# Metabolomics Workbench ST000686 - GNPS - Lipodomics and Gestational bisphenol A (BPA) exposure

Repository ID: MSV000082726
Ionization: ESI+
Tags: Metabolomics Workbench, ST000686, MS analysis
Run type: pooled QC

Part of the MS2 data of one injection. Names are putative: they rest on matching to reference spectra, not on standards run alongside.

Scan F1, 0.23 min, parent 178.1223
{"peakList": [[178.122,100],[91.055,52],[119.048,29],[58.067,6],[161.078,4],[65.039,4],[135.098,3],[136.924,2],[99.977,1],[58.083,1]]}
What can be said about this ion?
Composition C11H16NO+; not identified further. Confidence 1.00.
Peak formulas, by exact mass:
  65.039 C5H5+
  91.055 C7H7+ (loss of C4H9NO)
  119.048 C8H7O+ (loss of C3H9N)
  178.122 C11H16NO+ (precursor)
Structure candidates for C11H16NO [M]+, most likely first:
  trimethyl-(2-oxo-1-phenylethyl)azanium, C[N+](C)(C)C(C=O)c1ccccc1 (0.09)
  (4-formylphenyl)methyl-trimethylazanium, C[N+](C)(C)Cc1ccc(C=O)cc1 (0.09)
  trimethyl(phenacyl)azanium, C[N+](C)(C)CC(=O)c1ccccc1 (0.07)
  none of these (0.75)

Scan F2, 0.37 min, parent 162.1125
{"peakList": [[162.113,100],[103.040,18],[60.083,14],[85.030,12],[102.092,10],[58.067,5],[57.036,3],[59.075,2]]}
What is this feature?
Composition C7H16NO3+; not identified further. Class: Organonitrogen compounds. Confidence 1.00.
Peak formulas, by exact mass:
  85.030 C4H5O2+ (loss of C3H11NO)
  102.092 C5H12NO+ (loss of C2H4O2)
  103.040 C4H7O3+ (loss of C3H9N)
  162.113 C7H16NO3+ (precursor)

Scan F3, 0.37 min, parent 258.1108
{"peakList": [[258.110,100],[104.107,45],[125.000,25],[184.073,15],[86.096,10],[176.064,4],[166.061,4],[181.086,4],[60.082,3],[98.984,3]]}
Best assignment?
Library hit: Glycero-3-phosphocholine; C8H20NO6P; [M+H]+; C[N+](C)(C)CCOP(=O)([O-])OCC(O)CO. Compound class: Glycerophospholipids.
Peak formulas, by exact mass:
  86.096 C5H12N+
  98.984 H4O4P+
  104.107 C5H14NO+
  125.000 C2H6O4P+
  184.073 C5H15NO4P+ (loss of C3H6O2)
  258.110 C8H21NO6P+ (precursor)

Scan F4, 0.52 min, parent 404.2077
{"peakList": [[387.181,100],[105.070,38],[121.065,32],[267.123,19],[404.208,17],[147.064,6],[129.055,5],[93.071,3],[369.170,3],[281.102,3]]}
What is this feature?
Likely formula C22H26O6 ([M+NH4]+, ion C22H30NO6+). Confidence 0.99.
Peak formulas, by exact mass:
  105.070 C8H9+
  121.065 C8H9O+
  129.055 C6H9O3+
  147.064 C6H11O4+
  267.123 C14H19O5+
  387.181 C22H27O6+ (loss of NH3)
  404.208 C22H30NO6+ (precursor)
Structure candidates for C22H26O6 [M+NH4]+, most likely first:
  Cc1ccc(C2OC3COC(c4ccc(C)cc4)OC3C(C(O)CO)O2)cc1 (0.47)
  Cc1cccc(C2OC3COC(c4cccc(C)c4)OC3C(C(O)CO)O2)c1 (0.06)
  Cc1ccccc1C1OC2COC(c3ccccc3C)OC2C(C(O)CO)O1 (0.05)
  Cc1ccc(C2OCC(C3OC(c4ccc(C)cc4)OC3C(O)CO)O2)cc1 (0.04)
  none of these (0.38)

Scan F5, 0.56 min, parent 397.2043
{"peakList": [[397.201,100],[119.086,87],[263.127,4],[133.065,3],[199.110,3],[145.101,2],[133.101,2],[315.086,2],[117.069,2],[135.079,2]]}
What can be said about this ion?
Composition C24H29O5+; not identified further. Confidence 0.96.
Peak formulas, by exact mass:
  119.086 C9H11+
  263.127 C15H19O4+
  397.201 C24H29O5+ (precursor)
Structure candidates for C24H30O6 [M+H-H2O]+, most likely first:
  Dimethyldibenzylidene sorbitol, Cc1ccc(C2OC3COC(c4ccc(C)c(C)c4)OC3C(C(O)CO)O2)cc1C (0.21)
  Cc1ccc(C)c(C2OC3COC(c4cc(C)ccc4C)OC3C(C(O)CO)O2)c1 (0.07)
  none of these (0.72)

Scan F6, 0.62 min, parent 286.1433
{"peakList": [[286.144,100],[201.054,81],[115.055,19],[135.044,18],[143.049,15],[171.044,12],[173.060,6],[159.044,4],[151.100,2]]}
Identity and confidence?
Piperine, C17H19NO3, [M+H]+, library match (level 2). SMILES O=C(C=CC=Cc1ccc2c(c1)OCO2)N1CCCCC1.
Peak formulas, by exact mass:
  115.055 C9H7+
  135.044 C8H7O2+
  143.049 C10H7O+
  159.044 C10H7O2+
  171.044 C11H7O2+
  173.060 C11H9O2+ from *C=CC=Cc1ccc2c(c1)OCO2
  201.054 C12H9O3+ from *C(=O)C=CC=Cc1ccc2c(c1)OCO2
  286.144 C17H20NO3+ (precursor)

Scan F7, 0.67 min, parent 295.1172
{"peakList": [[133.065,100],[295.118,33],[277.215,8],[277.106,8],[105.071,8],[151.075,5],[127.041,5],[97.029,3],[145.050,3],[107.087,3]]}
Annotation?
Composition C15H19O6+; not identified further. Confidence 1.00.
Peak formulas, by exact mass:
  105.071 C8H9+
  133.065 C9H9O+
  151.075 C9H11O2+
  277.106 C15H17O5+ (loss of H2O)
  295.118 C15H19O6+ (precursor)

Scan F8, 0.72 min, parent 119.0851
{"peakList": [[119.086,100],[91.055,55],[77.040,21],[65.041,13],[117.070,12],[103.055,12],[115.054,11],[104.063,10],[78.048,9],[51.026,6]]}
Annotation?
Composition C9H11+; not identified further. Confidence 1.00.
Peak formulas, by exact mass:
  78.048 C6H6+•
  91.055 C7H7+ (loss of C2H4)
  103.055 C8H7+ (loss of CH4)
  104.063 C8H8+•
  119.086 C9H11+ (precursor)

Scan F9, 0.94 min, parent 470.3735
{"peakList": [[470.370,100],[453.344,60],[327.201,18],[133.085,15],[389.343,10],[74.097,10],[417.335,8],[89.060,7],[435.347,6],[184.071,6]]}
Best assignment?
Likely formula C23H48O8 ([M+NH4]+, ion C23H52NO8+). Class: Organooxygen compounds. Confidence 0.97.
Peak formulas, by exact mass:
  89.060 C4H9O2+
  133.085 C6H13O3+
  327.201 C14H31O8+
  453.344 C23H49O8+ (loss of NH3)
  470.370 C23H52NO8+ (precursor)
Structure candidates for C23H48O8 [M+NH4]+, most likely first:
  CCCCCCCCCOCCOCCOCCOCCOCCOCCOCCO (0.45)
  none of these (0.55)

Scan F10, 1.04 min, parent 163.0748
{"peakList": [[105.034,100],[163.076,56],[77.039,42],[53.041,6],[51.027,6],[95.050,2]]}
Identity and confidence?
Composition C10H11O2+; not identified further. Confidence 1.00.
Peak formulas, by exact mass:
  77.039 C6H5+ (loss of C4H6O2)
  105.034 C7H5O+ (loss of C3H6O)
  163.076 C10H11O2+ (precursor)
Structure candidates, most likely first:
  Allyl benzoate, C=CCOC(=O)c1ccccc1 as [M+H]+ (0.32)
  Benzoylacetone, CC(=O)CC(=O)c1ccccc1 as [M+H]+ (0.07)
  cyclopropyl benzoate, O=C(OC1CC1)c1ccccc1 as [M+H]+ (0.04)
  3-hydroxypropyl benzoate, O=C(OCCCO)c1ccccc1 as [M+H-H2O]+ (0.03)
  2-hydroxypropyl benzoate, CC(O)COC(=O)c1ccccc1 as [M+H-H2O]+ (0.03)
  none of these (0.51)

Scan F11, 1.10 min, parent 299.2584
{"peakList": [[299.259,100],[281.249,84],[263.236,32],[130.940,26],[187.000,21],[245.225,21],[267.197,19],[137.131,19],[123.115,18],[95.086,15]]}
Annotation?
Likely formula C18H34O3 ([M+H]+, ion C18H35O3+). Class: Fatty Acyls. Confidence 0.94.
Peak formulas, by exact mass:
  95.086 C7H11+
  245.225 C18H29+ (loss of 3 H2O)
  263.236 C18H31O+ (loss of 2 H2O)
  281.249 C18H33O2+ (loss of H2O)
  299.259 C18H35O3+ (precursor)
Structure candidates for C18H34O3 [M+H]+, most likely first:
  10-Oxooctadecanoic acid, CCCCCCCCC(=O)CCCCCCCCC(=O)O (0.16)
  FA 18:1+1O, CCCCCCCCC1OC1CCCCCCCC(=O)O (0.07)
  9-Oxooctadecanoic acid, CCCCCCCCCC(=O)CCCCCCCC(=O)O (0.04)
  8-oxo-octadecanoic acid, CCCCCCCCCCC(=O)CCCCCCC(=O)O (0.04)
  none of these (0.69)

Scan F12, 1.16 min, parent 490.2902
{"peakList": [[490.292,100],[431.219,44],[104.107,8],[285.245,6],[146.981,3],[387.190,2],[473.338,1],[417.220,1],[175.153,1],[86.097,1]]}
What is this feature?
C22H46NO7P, seen as [M+Na]+: LPC 14:0. (lysophosphatidylcholine).
Peak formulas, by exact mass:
  86.097 C5H12N+
  104.107 C5H14NO+
  146.981 C2H5NaO4P+
  285.245 C20H31N+•
  387.190 C17H33NaO6P+
  431.219 C19H37NaO7P+ (loss of C3H9N)
  490.292 C22H46NNaO7P+ (precursor)

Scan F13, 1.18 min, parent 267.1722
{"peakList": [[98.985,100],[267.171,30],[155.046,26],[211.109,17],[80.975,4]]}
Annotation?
Best structure, with high confidence: Tributyl phosphate, CCCCOP(=O)(OCCCC)OCCCC (C12H27O4P, [M+H]+). Class: Organic phosphoric acids and derivatives. Confidence 0.92.
Peak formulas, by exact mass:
  98.985 H4O4P+
  155.046 C4H12O4P+
  211.109 C8H20O4P+ from *OP(=O)(OCCCC)OCCCC
  267.171 C12H28O4P+ (precursor)
Structure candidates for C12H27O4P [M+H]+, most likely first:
  Tributyl phosphate, CCCCOP(=O)(OCCCC)OCCCC (0.92)
  none of these (0.08)

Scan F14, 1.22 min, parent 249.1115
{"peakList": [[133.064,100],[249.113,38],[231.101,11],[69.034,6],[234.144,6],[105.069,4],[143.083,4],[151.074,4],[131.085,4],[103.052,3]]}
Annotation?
Composition C14H17O4+; not identified further. Confidence 1.00.
Peak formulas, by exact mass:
  69.034 C4H5O+
  105.069 C8H9+
  133.064 C9H9O+
  231.101 C14H15O3+ (loss of H2O)
  249.113 C14H17O4+ (precursor)

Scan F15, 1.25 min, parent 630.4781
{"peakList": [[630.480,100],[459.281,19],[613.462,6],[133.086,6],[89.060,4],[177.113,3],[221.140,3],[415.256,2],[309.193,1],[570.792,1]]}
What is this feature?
Likely formula C31H64O11 ([M+NH4]+, ion C31H68NO11+). Class: Organooxygen compounds. Confidence 0.91.
Peak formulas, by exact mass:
  89.060 C4H9O2+
  133.086 C6H13O3+
  177.113 C8H17O4+
  221.140 C10H21O5+
  309.193 C14H29O7+
  415.256 C18H39O10+
  459.281 C20H43O11+
  630.480 C31H68NO11+ (precursor)
Structure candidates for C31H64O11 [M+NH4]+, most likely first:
  CCCCCCCCCCCOCCOCCOCCOCCOCCOCCOCCOCCOCCOCCO (0.22)
  CCCCCC(CCCCC)OCCOCCOCCOCCOCCOCCOCCOCCOCCOCCO (0.10)
  CCCCCCCCCC(C)OCCOCCOCCOCCOCCOCCOCCOCCOCCOCCO (in silico) (0.06)
  none of these (0.62)

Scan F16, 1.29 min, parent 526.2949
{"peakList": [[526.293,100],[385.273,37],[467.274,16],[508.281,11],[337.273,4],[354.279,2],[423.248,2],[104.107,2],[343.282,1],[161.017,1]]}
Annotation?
Lipid: LPE 22:6 (C27H44NO7P, [M+H]+).
Peak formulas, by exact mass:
  337.273 C21H37O3+
  385.273 C25H37O3+
  423.248 C20H40O7P+
  508.281 C27H43NO6P+ (loss of H2O)
  526.293 C27H45NO7P+ (precursor)

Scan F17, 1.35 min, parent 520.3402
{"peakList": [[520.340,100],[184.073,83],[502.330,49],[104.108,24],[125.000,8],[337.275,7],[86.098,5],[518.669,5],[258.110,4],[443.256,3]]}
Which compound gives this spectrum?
Fragments are those of a lysophosphatidylcholine. Mass fits LPC 18:2, C26H50NO7P, as [M+H]+.
Peak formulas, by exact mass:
  104.108 C5H14NO+
  125.000 C2H6O4P+
  184.073 C5H15NO4P+
  258.110 C8H21NO6P+
  337.275 C21H37O3+
  443.256 C23H40O6P+ (loss of C3H11NO)
  502.330 C26H49NO6P+ (loss of H2O)
  520.340 C26H51NO7P+ (precursor)

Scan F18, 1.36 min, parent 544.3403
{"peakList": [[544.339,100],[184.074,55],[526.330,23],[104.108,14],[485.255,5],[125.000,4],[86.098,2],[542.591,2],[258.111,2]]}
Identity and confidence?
Lipid: LPC 20:4 (C28H50NO7P, [M+H]+).
Peak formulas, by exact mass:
  86.098 C5H12N+
  104.108 C5H14NO+
  125.000 C2H6O4P+
  184.074 C5H15NO4P+
  526.330 C28H49NO6P+ (loss of H2O)
  544.339 C28H51NO7P+ (precursor)

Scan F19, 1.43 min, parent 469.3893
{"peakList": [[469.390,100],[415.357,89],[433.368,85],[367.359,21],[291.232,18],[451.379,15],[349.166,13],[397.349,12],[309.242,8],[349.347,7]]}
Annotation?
Likely formula C28H52O5 ([M+H]+, ion C28H53O5+). Confidence 0.86.
Peak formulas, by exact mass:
  309.242 C19H33O3+
  349.347 C24H45O+
  367.359 C24H47O2+
  397.349 C28H45O+ (loss of H8O4)
  415.357 C28H47O2+ (loss of 3 H2O)
  433.368 C28H49O3+ (loss of 2 H2O)
  451.379 C28H51O4+ (loss of H2O)
  469.390 C28H53O5+ (precursor)

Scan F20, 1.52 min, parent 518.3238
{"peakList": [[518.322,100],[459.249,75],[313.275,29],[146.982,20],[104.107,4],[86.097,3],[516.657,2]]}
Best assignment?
Composition C24H50NNaO7P+; not identified further. Confidence 1.00.
Peak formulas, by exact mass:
  104.107 C5H14NO+
  146.982 C2H5NaO4P+
  313.275 C19H37O3+
  459.249 C21H41NaO7P+ (loss of C3H9N)
  518.322 C24H50NNaO7P+ (precursor)

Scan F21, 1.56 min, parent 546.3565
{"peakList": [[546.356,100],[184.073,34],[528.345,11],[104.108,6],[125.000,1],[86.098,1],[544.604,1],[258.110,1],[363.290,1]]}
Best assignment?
Level 3: LPC 20:3 | C28H52NO7P | [M+H]+.
Peak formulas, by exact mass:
  104.108 C5H14NO+
  125.000 C2H6O4P+
  184.073 C5H15NO4P+
  528.345 C28H51NO6P+ (loss of H2O)
  546.356 C28H53NO7P+ (precursor)

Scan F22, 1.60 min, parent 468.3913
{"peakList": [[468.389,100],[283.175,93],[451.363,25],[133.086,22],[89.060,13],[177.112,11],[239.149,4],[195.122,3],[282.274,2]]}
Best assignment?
Likely formula C24H50O7 ([M+NH4]+, ion C24H54NO7+). Class: Organooxygen compounds. Confidence 0.98.
Peak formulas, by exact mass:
  239.149 C10H23O6+
  283.175 C12H27O7+
  451.363 C24H51O7+ (loss of NH3)
  468.389 C24H54NO7+ (precursor)
Structure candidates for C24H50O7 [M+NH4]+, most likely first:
  Hexaethylene glycol monododecyl ether, CCCCCCCCCCCCOCCOCCOCCOCCOCCOCCO (0.45)
  CCCCCCCCCCC(C)OCCOCCOCCOCCOCCOCCO (in silico) (0.04)
  CCCCCCCC(CCCC)OCCOCCOCCOCCOCCOCCO (0.03)
  none of these (0.48)

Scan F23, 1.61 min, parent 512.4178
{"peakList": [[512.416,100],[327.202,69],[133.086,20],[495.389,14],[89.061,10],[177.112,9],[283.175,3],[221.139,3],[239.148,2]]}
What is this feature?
Likely formula C26H54O8 ([M+NH4]+, ion C26H58NO8+). Class: Organooxygen compounds. Confidence 0.97.
Peak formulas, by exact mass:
  89.061 C4H9O2+
  133.086 C6H13O3+
  177.112 C8H17O4+
  221.139 C10H21O5+
  283.175 C12H27O7+
  327.202 C14H31O8+
  495.389 C26H55O8+ (loss of NH3)
  512.416 C26H58NO8+ (precursor)
Structure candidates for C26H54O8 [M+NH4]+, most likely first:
  Dodecylheptaglycol, CCCCCCCCCCCCOCCOCCOCCOCCOCCOCCOCCO (0.18)
  CCCCCCCCCCC(C)OCCOCCOCCOCCOCCOCCOCCO (in silico) (0.07)
  CCCCCCCC(CCCC)OCCOCCOCCOCCOCCOCCOCCO (0.06)
  none of these (0.69)

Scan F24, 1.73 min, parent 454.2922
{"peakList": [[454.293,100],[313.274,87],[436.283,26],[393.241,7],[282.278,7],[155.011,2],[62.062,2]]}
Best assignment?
[M+H]+ of LPE 16:0, C21H44NO7P (rule-based lipid annotation).
Peak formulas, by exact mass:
  282.278 C18H36NO+
  313.274 C19H37O3+
  393.241 C19H38O6P+ (loss of C2H7NO)
  436.283 C21H43NO6P+ (loss of H2O)
  454.293 C21H45NO7P+ (precursor)

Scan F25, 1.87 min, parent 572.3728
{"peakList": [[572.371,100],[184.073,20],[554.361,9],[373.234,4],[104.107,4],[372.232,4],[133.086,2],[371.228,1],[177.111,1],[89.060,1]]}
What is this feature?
LPC 22:4, C30H54NO7P, [M+H]+; lysophosphatidylcholine by its class-specific fragments.
Peak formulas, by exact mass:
  104.107 C5H14NO+
  184.073 C5H15NO4P+
  372.232 C19H35NO4P+
  373.234 C16H38O7P+
  554.361 C30H53NO6P+ (loss of H2O)
  572.371 C30H55NO7P+ (precursor)

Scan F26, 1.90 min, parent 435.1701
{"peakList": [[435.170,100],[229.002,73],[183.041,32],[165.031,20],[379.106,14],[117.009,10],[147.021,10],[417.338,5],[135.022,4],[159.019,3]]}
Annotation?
Likely formula C19H32O7P2 ([M+H]+, ion C19H33O7P2+). Confidence 0.94.
Peak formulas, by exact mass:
  135.022 C4H8O3P+
  147.021 C5H8O3P+
  165.031 C5H10O4P+
  229.002 C5H11O6P2+
  379.106 C15H25O7P2+ (loss of C4H8)
  435.170 C19H33O7P2+ (precursor)
Structure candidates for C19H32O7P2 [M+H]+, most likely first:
  CC(C)(C)c1ccc(OP2OCC(CO)(COP(O)O)CO2)c(C(C)(C)C)c1 (in silico) (0.20)
  none of these (0.80)

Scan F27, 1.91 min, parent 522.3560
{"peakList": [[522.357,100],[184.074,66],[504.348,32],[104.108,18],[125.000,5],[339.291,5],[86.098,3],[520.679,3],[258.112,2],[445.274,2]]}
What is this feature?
[M+H]+ of LPC 18:1, C26H52NO7P (rule-based lipid annotation). The chain is known only by its carbons and double bonds.
Peak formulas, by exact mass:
  104.108 C5H14NO+
  125.000 C2H6O4P+
  184.074 C5H15NO4P+
  339.291 C21H39O3+
  504.348 C26H51NO6P+ (loss of H2O)
  522.357 C26H53NO7P+ (precursor)

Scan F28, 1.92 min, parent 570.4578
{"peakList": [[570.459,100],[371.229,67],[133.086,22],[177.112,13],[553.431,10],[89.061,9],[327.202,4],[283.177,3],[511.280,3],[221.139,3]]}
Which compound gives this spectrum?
Likely formula C29H60O9 ([M+NH4]+, ion C29H64NO9+). Class: Organooxygen compounds. Confidence 0.96.
Peak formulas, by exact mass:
  89.061 C4H9O2+
  133.086 C6H13O3+
  177.112 C8H17O4+
  221.139 C10H21O5+
  283.177 C12H27O7+
  327.202 C14H31O8+
  371.229 C16H35O9+
  553.431 C29H61O9+ (loss of NH3)
  570.459 C29H64NO9+ (precursor)
Structure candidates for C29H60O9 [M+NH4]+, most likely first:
  CCCCCCCCCCCC(C)OCCOCCOCCOCCOCCOCCOCCOCCO (0.23)
  CCCCCCCCCCCCCOCCOCCOCCOCCOCCOCCOCCOCCO (0.06)
  CCCCCCC(CCCCCC)OCCOCCOCCOCCOCCOCCOCCOCCO (in silico) (0.03)
  none of these (0.68)

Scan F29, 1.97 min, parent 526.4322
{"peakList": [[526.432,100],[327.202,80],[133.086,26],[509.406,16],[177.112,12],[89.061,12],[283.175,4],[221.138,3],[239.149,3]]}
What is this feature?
Likely formula C27H56O8 ([M+NH4]+, ion C27H60NO8+). Class: Organooxygen compounds. Confidence 0.92.
Peak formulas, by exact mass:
  283.175 C12H27O7+
  327.202 C14H31O8+
  509.406 C27H57O8+ (loss of NH3)
  526.432 C27H60NO8+ (precursor)

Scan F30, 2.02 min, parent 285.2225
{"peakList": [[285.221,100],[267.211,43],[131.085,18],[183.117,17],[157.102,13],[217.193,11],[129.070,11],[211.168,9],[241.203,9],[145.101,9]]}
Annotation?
Composition C20H29O+; not identified further. Confidence 0.95.
Peak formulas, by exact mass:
  129.070 C10H9+
  131.085 C10H11+
  145.101 C11H13+
  157.102 C12H13+
  183.117 C14H15+
  267.211 C20H27+ (loss of H2O)
  285.221 C20H29O+ (precursor)
